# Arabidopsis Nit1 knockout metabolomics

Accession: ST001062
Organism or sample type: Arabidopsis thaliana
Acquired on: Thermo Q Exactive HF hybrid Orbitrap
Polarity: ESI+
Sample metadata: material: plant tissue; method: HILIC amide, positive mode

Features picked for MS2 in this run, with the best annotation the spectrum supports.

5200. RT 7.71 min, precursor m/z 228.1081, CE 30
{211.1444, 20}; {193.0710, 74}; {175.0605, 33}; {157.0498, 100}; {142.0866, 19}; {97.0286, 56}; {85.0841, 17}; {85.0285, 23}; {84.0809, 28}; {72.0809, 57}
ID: The ion is C7H18NO7+.
Assigned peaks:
85.0285 = C4H5O2+
97.0286 = C5H5O2+
157.0498 = C7H9O4+ (H9NO3 lost)
175.0605 = C7H11O5+ (2 H2O + NH3 lost)
193.0710 = C7H13O6+ (H2O + NH3 lost)

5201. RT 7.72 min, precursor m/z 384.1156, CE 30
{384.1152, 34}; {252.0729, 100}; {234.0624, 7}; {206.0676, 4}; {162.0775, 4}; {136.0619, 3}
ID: Putatively S-N6-succinyladenosine (C14H17N5O8, [M+H]+): O=C(O)CC(Nc1ncnc2c1ncn2C1OC(CO)C(O)C1O)C(=O)O. Belongs to Purine nucleosides.
Assigned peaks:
136.0619 = C5H6N5+ protonated adenine
162.0775 = C7H8N5+
206.0676 = C8H8N5O2+
234.0624 = C9H8N5O3+
252.0729 = C9H10N5O4+ (piece *n1cnc2c(NC(CC(=O)O)C(=O)O)ncnc21)
384.1152 = C14H18N5O8+ precursor

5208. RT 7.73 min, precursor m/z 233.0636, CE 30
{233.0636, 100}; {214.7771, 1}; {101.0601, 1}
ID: C7H14NaO7+; most likely C7H14O7 as [M+Na]+. No structure assigned. This ion alone may not settle the call.
Assigned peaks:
101.0601 = C5H9O2+
233.0636 = C7H14NaO7+ precursor

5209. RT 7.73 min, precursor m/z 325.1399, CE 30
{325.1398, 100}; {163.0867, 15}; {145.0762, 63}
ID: C15H21N2O6+; most likely C15H20N2O6 as [M+H]+. No structure assigned.
Assigned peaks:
145.0762 = C9H9N2+
163.0867 = C9H11N2O+
325.1398 = C15H21N2O6+ precursor

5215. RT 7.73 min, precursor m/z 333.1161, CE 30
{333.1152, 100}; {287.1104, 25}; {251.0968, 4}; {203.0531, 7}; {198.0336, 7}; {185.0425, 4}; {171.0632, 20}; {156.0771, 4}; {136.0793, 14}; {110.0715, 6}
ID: C12H22NaO9+; most likely C12H22O9 as [M+Na]+. No structure assigned.
Assigned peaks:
171.0632 = C6H12NaO4+
185.0425 = C6H10NaO5+
203.0531 = C6H12NaO6+
287.1104 = C11H20NaO7+ (CH2O2 lost)
333.1152 = C12H22NaO9+ precursor

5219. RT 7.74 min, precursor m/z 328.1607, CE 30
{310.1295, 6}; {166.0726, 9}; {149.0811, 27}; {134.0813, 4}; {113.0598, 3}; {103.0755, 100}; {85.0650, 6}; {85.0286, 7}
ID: C12H26NO9+; most likely C12H22O9 as [M+NH4]+. No structure assigned.
Assigned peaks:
85.0286 = C4H5O2+
85.0650 = C5H9O+
103.0755 = C5H11O2+
149.0811 = C6H13O4+

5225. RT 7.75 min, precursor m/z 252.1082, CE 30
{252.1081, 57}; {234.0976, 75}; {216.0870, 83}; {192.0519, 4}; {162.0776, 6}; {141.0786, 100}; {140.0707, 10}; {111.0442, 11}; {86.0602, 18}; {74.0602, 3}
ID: C9H18NO7+; most likely C9H17NO7 as [M+H]+. No structure assigned.
Assigned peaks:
86.0602 = C4H8NO+
111.0442 = C6H7O2+
140.0707 = C7H10NO2+
216.0870 = C9H14NO5+ (2 H2O lost)
234.0976 = C9H16NO6+ (H2O lost)
252.1081 = C9H18NO7+ precursor

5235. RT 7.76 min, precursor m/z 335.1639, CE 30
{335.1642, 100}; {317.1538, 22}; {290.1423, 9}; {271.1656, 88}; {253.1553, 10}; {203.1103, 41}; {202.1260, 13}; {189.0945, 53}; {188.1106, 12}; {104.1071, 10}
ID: Tentative composition C14H27N2O5S+.
Assigned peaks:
104.1071 = C5H14NO+
188.1106 = C9H18NOS+
189.0945 = C9H17O2S+
202.1260 = C10H20NOS+
203.1103 = C10H19O2S+
253.1553 = C13H21N2O3+ (CH6O2S lost)
271.1656 = C13H23N2O4+ (CH4OS lost)
290.1423 = C13H24NO4S+ (CH3NO lost)
317.1538 = C14H25N2O4S+ (H2O lost)
335.1642 = C14H27N2O5S+ precursor

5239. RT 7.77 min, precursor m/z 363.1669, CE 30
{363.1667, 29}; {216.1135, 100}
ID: C17H23N4O5+; most likely C17H22N4O5 as [M+H]+. No structure assigned. Class: Carboxylic acids and derivatives.
Assigned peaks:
216.1135 = C12H14N3O+
363.1667 = C17H23N4O5+ precursor

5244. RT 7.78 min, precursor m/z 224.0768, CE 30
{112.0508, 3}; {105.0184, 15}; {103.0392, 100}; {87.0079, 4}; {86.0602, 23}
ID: The ion is C7H14NO7+.
Assigned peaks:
103.0392 = C4H7O3+
105.0184 = C3H5O4+

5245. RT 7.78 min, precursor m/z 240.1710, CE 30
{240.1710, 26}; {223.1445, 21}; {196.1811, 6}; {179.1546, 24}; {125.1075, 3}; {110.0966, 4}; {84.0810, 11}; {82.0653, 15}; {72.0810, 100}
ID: C12H22N3O2+; most likely C12H21N3O2 as [M+H]+. No structure assigned. Class: Pyrroles.
Assigned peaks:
72.0810 = C4H10N+
82.0653 = C5H8N+
84.0810 = C5H10N+
110.0966 = C7H12N+
179.1546 = C11H19N2+ (CH3NO2 lost)
196.1811 = C11H22N3+ (CO2 lost)
223.1445 = C12H19N2O2+ (NH3 lost)
240.1710 = C12H22N3O2+ precursor
Possible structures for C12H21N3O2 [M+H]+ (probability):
0.14 NCCCCNCCCn1cccc1C(=O)O (in silico)
0.86 none of these

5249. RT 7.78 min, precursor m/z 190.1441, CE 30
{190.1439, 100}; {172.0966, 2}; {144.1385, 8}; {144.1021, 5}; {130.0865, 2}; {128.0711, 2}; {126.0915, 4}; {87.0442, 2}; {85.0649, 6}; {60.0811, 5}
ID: The ion is C9H20NO3+.
Assigned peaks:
60.0811 = C3H10N+
85.0649 = C5H9O+
87.0442 = C4H7O2+
126.0915 = C7H12NO+ (C2H8O2 lost)
128.0711 = C6H10NO2+ (C3H10O lost)
130.0865 = C6H12NO2+ (C3H8O lost)
144.1021 = C7H14NO2+ (C2H6O lost)
144.1385 = C8H18NO+ (CH2O2 lost)
190.1439 = C9H20NO3+ precursor

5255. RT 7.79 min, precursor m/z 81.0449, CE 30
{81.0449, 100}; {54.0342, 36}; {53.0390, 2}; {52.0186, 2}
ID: The ion is C4H5N2+. May be an in-source fragment.
Assigned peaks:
52.0186 = C3H2N+ (CH3N lost)
54.0342 = C3H4N+ (HCN lost)
81.0449 = C4H5N2+ precursor

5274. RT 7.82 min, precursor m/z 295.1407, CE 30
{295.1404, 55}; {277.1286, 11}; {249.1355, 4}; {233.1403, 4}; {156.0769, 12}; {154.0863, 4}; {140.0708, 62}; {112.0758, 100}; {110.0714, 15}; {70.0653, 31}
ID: C13H19N4O4+; most likely C13H18N4O4 as [M+H]+. No structure assigned. Class: Carboxylic acids and derivatives.
Assigned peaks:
70.0653 = C4H8N+
110.0714 = C5H8N3+
112.0758 = C6H10NO+
140.0708 = C7H10NO2+
156.0769 = C6H10N3O2+
233.1403 = C12H17N4O+ (CH2O3 lost)
249.1355 = C12H17N4O2+ (CH2O2 lost)
295.1404 = C13H19N4O4+ precursor
Possible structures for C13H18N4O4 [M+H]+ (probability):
0.22 CC(=O)N1CCCC1C(=O)NC(Cc1cnc[nH]1)C(=O)O (in silico)
0.78 none of these

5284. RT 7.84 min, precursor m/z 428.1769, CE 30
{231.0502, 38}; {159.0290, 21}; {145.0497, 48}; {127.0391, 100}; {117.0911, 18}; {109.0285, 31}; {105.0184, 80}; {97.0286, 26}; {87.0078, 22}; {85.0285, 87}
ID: C16H30NO12+; most likely C16H26O12 as [M+NH4]+. No structure assigned.
Assigned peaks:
85.0285 = C4H5O2+
87.0078 = C3H3O3+
97.0286 = C5H5O2+
105.0184 = C3H5O4+
109.0285 = C6H5O2+
117.0911 = C6H13O2+
127.0391 = C6H7O3+
145.0497 = C6H9O4+
159.0290 = C6H7O5+
231.0502 = C9H11O7+

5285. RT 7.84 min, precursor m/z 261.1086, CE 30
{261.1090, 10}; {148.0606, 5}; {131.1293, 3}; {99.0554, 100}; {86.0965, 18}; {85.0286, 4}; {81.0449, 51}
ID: C10H17N2O6+; most likely C10H16N2O6 as [M+H]+. No structure assigned. Class: Organooxygen compounds.
Assigned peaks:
81.0449 = C4H5N2+
86.0965 = C5H12N+
99.0554 = C4H7N2O+
148.0606 = C5H10NO4+
261.1090 = C10H17N2O6+ precursor
Possible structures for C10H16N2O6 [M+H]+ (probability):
0.20 OCC1OC(OCc2cnc[nH]2)C(O)C(O)C1O (in silico)
0.80 none of these

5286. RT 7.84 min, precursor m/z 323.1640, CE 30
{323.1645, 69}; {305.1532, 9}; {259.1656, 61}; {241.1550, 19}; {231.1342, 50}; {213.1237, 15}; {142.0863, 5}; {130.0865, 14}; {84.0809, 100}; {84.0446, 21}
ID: Tentative composition C13H27N2O5S+. Class: Carboxylic acids and derivatives.
Assigned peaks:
84.0446 = C4H6NO+
84.0809 = C5H10N+
130.0865 = C6H12NO2+
142.0863 = C7H12NO2+
213.1237 = C10H17N2O3+
231.1342 = C10H19N2O4+ (C3H8OS lost)
241.1550 = C12H21N2O3+ (CH6O2S lost)
259.1656 = C12H23N2O4+ (CH4OS lost)
305.1532 = C13H25N2O4S+ (H2O lost)
323.1645 = C13H27N2O5S+ precursor

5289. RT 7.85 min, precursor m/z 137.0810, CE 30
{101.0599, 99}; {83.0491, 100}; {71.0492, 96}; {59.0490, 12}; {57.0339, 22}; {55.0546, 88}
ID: C5H13O4+; most likely C5H12O4 as [M+H]+. No structure assigned. Class: Organooxygen compounds.
Assigned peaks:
55.0546 = C4H7+ (CH6O4 lost)
57.0339 = C3H5O+ (C2H8O3 lost)
59.0490 = C3H7O+ (C2H6O3 lost)
71.0492 = C4H7O+ (CH6O3 lost)
83.0491 = C5H7O+ (3 H2O lost)
101.0599 = C5H9O2+ (2 H2O lost)
Possible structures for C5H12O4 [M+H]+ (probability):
0.44 Pentaerythritol, OCC(CO)(CO)CO
0.08 2-Methylerythritol, CC(O)(CO)C(O)CO
0.07 3-(hydroxymethyl)butane-1,2,4-triol, OCC(O)C(CO)CO
0.05 5-Deoxyribitol, CC(O)C(O)C(O)CO
0.04 2-Deoxy-erythro-pentitol, OCCC(O)C(O)CO
0.32 none of these

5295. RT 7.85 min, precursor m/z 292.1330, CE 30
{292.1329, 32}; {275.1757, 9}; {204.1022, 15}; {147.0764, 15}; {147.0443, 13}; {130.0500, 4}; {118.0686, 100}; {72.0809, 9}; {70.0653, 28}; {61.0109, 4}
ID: C11H22N3O4S+; most likely C11H21N3O4S as [M+H]+. No structure assigned.
Assigned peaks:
70.0653 = C4H8N+
72.0809 = C4H10N+
118.0686 = C5H12NS+
130.0500 = C5H8NO3+
147.0443 = C9H7O2+
147.0764 = C5H11N2O3+
292.1329 = C11H22N3O4S+ precursor
Possible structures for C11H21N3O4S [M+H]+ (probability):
0.22 CNC(CCSC)C(=O)NC(CCC(N)=O)C(=O)O (in silico)
0.78 none of these

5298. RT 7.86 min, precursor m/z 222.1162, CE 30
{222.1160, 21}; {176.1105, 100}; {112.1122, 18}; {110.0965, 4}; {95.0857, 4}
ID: C9H20NO3S+; most likely C9H19NO3S as [M+H]+. No structure assigned. Class: Carboxylic acids and derivatives.
Assigned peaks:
95.0857 = C7H11+
110.0965 = C7H12N+
112.1122 = C7H14N+
176.1105 = C8H18NOS+ (CH2O2 lost)
222.1160 = C9H20NO3S+ precursor
Possible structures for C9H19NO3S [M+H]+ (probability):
0.10 CS(=O)CCCCCCC(N)C(=O)O (in silico)
0.04 N-hydroxytetrahomomethionine, CSCCCCCCC(NO)C(=O)O
0.86 none of these

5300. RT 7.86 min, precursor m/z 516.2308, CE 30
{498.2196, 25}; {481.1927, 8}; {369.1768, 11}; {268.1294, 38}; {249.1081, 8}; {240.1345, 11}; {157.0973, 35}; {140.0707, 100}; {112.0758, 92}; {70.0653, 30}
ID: C21H34N5O10+; most likely C21H33N5O10 as [M+H]+. No structure assigned. Class: Polypeptides.
Assigned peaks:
70.0653 = C4H8N+
112.0758 = C6H10NO+
140.0707 = C7H10NO2+
157.0973 = C7H13N2O2+
240.1345 = C11H18N3O3+
249.1081 = C9H17N2O6+
268.1294 = C12H18N3O4+
481.1927 = C21H29N4O9+ (H2O + NH3 lost)
498.2196 = C21H32N5O9+ (H2O lost)
Possible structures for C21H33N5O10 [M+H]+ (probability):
0.19 CC(=O)N1CCCC1C(=O)NC(CCC(N)=O)C(=O)NC(C(=O)NC(CCC(=O)O)C(=O)O)C(C)O (in silico)
0.81 none of these

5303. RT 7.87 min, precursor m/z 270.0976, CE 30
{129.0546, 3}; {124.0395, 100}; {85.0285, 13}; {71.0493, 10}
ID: The ion is C12H16NO6+.
Assigned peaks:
71.0493 = C4H7O+
85.0285 = C4H5O2+
124.0395 = C6H6NO2+
Possible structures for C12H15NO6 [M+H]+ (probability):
0.14 CC1OC([n+]2cccc(C(=O)[O-])c2)C(O)C(O)C1O (in silico)
0.07 CC1OC(OC(=O)c2cccnc2)C(O)C(O)C1O
0.79 none of these

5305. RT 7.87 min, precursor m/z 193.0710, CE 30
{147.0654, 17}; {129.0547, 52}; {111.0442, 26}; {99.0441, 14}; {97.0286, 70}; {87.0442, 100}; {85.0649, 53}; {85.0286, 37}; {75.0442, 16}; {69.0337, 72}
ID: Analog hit: Glucono-1,5-lactone | O=C1OC(CO)C(O)C(O)C1O | [M+H]+ | delta +14.0157 | +CH2. Ion C7H13O6+, neutral C7H12O6. The link is tentative.
Assigned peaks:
69.0337 = C4H5O+
75.0442 = C3H7O2+
85.0286 = C4H5O2+
85.0649 = C5H9O+
87.0442 = C4H7O2+
97.0286 = C5H5O2+ (C2H8O4 lost)
99.0441 = C5H7O2+ (C2H6O4 lost)
111.0442 = C6H7O2+ (CH6O4 lost)
129.0547 = C6H9O3+ (CH2O2 + H2O lost)
147.0654 = C6H11O4+ (CH2O2 lost)

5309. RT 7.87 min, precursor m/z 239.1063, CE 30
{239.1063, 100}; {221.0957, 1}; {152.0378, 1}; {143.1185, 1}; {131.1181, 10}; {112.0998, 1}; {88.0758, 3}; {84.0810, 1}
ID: Formula C8H18N2O4S, ion [M+H]+. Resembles 4-(2-Hydroxyethyl)-1-piperazineethanesulfonic acid (O=S(=O)([O-])CCN1CC[NH+](CCO)CC1) but not peak for peak; possibly an isomer. (Diazinanes).
Assigned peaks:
84.0810 = C5H10N+
88.0758 = C4H10NO+
131.1181 = C6H15N2O+
143.1185 = C7H15N2O+ (CH4O3S lost)
152.0378 = C4H10NO3S+ (C4H9NO lost)
221.0957 = C8H17N2O3S+ (H2O lost)
239.1063 = C8H19N2O4S+ precursor

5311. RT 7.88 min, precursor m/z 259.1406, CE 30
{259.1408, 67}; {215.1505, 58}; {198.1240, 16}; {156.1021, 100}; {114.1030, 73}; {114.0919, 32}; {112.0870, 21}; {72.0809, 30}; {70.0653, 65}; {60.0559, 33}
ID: C10H19N4O4+; most likely C10H18N4O4 as [M+H]+. No structure assigned. Class: Carboxylic acids and derivatives.
Assigned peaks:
70.0653 = C4H8N+
72.0809 = C4H10N+
112.0870 = C5H10N3+
114.0919 = C6H12NO+
114.1030 = C5H12N3+
156.1021 = C8H14NO2+
198.1240 = C9H16N3O2+ (CH3NO2 lost)
215.1505 = C9H19N4O2+ (CO2 lost)
259.1408 = C10H19N4O4+ precursor

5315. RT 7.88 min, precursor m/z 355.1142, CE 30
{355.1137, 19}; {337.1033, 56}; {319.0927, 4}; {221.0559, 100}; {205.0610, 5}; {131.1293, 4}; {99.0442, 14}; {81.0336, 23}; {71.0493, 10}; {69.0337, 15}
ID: C15H19N2O8+; most likely C15H18N2O8 as [M+H]+. No structure assigned.
Assigned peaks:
69.0337 = C4H5O+
71.0493 = C4H7O+
81.0336 = C5H5O+
99.0442 = C5H7O2+
205.0610 = C10H9N2O3+
221.0559 = C10H9N2O4+
319.0927 = C15H15N2O6+ (2 H2O lost)
337.1033 = C15H17N2O7+ (H2O lost)
355.1137 = C15H19N2O8+ precursor

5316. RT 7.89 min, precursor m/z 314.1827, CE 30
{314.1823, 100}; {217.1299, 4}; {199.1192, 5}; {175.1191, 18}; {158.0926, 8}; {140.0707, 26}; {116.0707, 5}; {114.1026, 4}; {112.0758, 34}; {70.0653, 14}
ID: C13H24N5O4+; most likely C13H23N5O4 as [M+H]+. No structure assigned.
Assigned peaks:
70.0653 = C4H8N+
112.0758 = C6H10NO+
114.1026 = C5H12N3+
116.0707 = C5H10NO2+
140.0707 = C7H10NO2+
158.0926 = C6H12N3O2+
175.1191 = C6H15N4O2+
199.1192 = C8H15N4O2+
217.1299 = C8H17N4O3+ (C5H7NO lost)
314.1823 = C13H24N5O4+ precursor

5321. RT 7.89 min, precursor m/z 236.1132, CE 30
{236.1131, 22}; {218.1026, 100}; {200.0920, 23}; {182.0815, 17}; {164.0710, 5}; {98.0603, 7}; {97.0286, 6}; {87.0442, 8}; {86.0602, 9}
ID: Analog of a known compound (CC(CO)NC(C=O)C(O)C(O)C(O)CO); mass difference -2.0157, -H2. Formula C9H17NO6, [M+H]+. Most simply two fewer hydrogens (one more ring or double bond), position undetermined. The formula is firmer than the structure.
Assigned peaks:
86.0602 = C4H8NO+
97.0286 = C5H5O2+
98.0603 = C5H8NO+
164.0710 = C9H10NO2+ (H8O4 lost)
182.0815 = C9H12NO3+ (3 H2O lost)
200.0920 = C9H14NO4+ (2 H2O lost)
218.1026 = C9H16NO5+ (H2O lost)
236.1131 = C9H18NO6+ precursor

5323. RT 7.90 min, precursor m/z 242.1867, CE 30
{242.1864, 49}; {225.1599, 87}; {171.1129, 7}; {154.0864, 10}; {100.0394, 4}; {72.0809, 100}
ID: C12H24N3O2+; most likely C12H23N3O2 as [M+H]+. No structure assigned.
Assigned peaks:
72.0809 = C4H10N+
100.0394 = C4H6NO2+
154.0864 = C8H12NO2+ (C4H12N2 lost)
171.1129 = C8H15N2O2+ (C4H9N lost)
225.1599 = C12H21N2O2+ (NH3 lost)
242.1864 = C12H24N3O2+ precursor

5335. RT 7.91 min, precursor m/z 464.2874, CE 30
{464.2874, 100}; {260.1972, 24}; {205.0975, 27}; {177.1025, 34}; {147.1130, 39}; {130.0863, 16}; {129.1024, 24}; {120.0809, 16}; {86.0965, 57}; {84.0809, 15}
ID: C23H38N5O5+; most likely C23H37N5O5 as [M+H]+. No structure assigned.
Assigned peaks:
84.0809 = C5H10N+
86.0965 = C5H12N+
120.0809 = C8H10N+
129.1024 = C6H13N2O+
130.0863 = C6H12NO2+
147.1130 = C6H15N2O2+
177.1025 = C10H13N2O+
205.0975 = C11H13N2O2+
260.1972 = C12H26N3O3+
464.2874 = C23H38N5O5+ precursor
Possible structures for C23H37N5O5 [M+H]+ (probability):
0.19 CC(C)CC(NC(=O)C(Cc1ccccc1)NC(=O)CN)C(=O)NC(CCCCN)C(=O)O (in silico)
0.81 none of these
